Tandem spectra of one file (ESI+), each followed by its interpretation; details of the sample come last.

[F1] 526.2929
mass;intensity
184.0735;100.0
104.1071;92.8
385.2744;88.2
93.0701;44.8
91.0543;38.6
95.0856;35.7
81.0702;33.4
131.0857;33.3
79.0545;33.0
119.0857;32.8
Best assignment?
Ion formula C27H45NO7P+; adduct and structure open. Likely class: Glycerophospholipids. Estimated probability 0.99. RT = 590 s.
Fragment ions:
79.0545 = C6H7+
81.0702 = C6H9+
91.0543 = C7H7+
93.0701 = C7H9+
95.0856 = C7H11+
104.1071 = C5H14NO+
119.0857 = C9H11+
131.0857 = C10H11+
184.0735 = C5H15NO4P+
385.2744 = C25H37O3+

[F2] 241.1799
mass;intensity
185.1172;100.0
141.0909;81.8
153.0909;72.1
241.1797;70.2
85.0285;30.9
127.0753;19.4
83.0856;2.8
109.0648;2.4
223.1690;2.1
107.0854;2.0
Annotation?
Ion formula C14H25O3+; adduct and structure open. Estimated probability 1.00. RT = 597 s.
Fragment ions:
85.0285 = C4H5O2+
127.0753 = C7H11O2+
141.0909 = C8H13O2+
153.0909 = C9H13O2+
185.1172 = C10H17O3+
241.1797 = C14H25O3+ precursor

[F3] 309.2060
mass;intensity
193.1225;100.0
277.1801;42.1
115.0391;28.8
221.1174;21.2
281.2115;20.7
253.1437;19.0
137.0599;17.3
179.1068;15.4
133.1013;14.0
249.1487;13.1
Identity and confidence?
Ion formula C18H29O4+; adduct and structure open. Estimated probability 0.93. RT = 595 s.
Fragment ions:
115.0391 = C5H7O3+
133.1013 = C10H13+
137.0599 = C8H9O2+
179.1068 = C11H15O2+
193.1225 = C12H17O2+
221.1174 = C13H17O3+
249.1487 = C15H21O3+
253.1437 = C14H21O4+
277.1801 = C17H25O3+
281.2115 = C17H29O3+

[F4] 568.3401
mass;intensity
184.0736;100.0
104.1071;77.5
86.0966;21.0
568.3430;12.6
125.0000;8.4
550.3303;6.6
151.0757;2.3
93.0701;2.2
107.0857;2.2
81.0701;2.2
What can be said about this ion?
Lipid: LPC 22:6 (C30H50NO7P, [M+H]+). The chain is known only by its carbons and double bonds. RT = 593 s.
Fragment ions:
86.0966 = C5H12N+
104.1071 = C5H14NO+
125.0000 = C2H6O4P+
184.0736 = C5H15NO4P+
550.3303 = C30H49NO6P+
568.3430 = C30H51NO7P+ precursor

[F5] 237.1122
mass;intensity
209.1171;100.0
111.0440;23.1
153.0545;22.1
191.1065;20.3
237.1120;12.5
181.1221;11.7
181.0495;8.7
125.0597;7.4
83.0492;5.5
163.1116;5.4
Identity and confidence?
Ion formula C13H17O4+; adduct and structure open. Estimated probability 0.99. RT = 599 s.
Fragment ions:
83.0492 = C5H7O+
111.0440 = C6H7O2+
125.0597 = C7H9O2+
153.0545 = C8H9O3+
163.1116 = C11H15O+
181.0495 = C9H9O4+
181.1221 = C11H17O2+
191.1065 = C12H15O2+
209.1171 = C12H17O3+
237.1120 = C13H17O4+ precursor

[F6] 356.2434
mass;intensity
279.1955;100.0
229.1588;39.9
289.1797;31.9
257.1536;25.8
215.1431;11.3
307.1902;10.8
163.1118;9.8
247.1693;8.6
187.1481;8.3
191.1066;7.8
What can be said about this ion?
Ion C19H34NO5+, likely [M+NH4]+ of C19H30O5; structure open. Estimated probability 0.99. RT = 593 s.
Fragment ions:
163.1118 = C11H15O+
187.1481 = C14H19+
191.1066 = C12H15O2+
229.1588 = C16H21O+
247.1693 = C16H23O2+
257.1536 = C17H21O2+
279.1955 = C17H27O3+
289.1797 = C18H25O3+
307.1902 = C18H27O4+

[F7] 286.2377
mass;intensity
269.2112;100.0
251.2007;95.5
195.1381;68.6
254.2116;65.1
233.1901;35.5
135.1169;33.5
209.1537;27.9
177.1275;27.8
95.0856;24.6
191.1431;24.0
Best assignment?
Ion formula C16H32NO3+; adduct and structure open. Estimated probability 1.00. RT = 592 s.
Fragment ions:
95.0856 = C7H11+
135.1169 = C10H15+
191.1431 = C13H19O+
209.1537 = C13H21O2+
233.1901 = C16H25O+
251.2007 = C16H27O2+
254.2116 = C15H28NO2+
269.2112 = C16H29O3+

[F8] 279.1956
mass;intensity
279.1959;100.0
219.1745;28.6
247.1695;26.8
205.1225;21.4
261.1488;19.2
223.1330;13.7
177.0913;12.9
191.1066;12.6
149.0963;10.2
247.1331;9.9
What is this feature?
Ion formula C17H27O3+; adduct and structure open. Estimated probability 1.00. RT = 598 s.
Fragment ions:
149.0963 = C10H13O+
177.0913 = C11H13O2+
191.1066 = C12H15O2+
205.1225 = C13H17O2+
219.1745 = C15H23O+
223.1330 = C13H19O3+
247.1695 = C16H23O2+
279.1959 = C17H27O3+ precursor

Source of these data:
Source given for the study: Ocean Environmental Samples
Mass spectrometer: Q Exactive
Method: Q Exactive LC-MS
Data set: 220420 PlumesBlooms EnvMetabOrbi
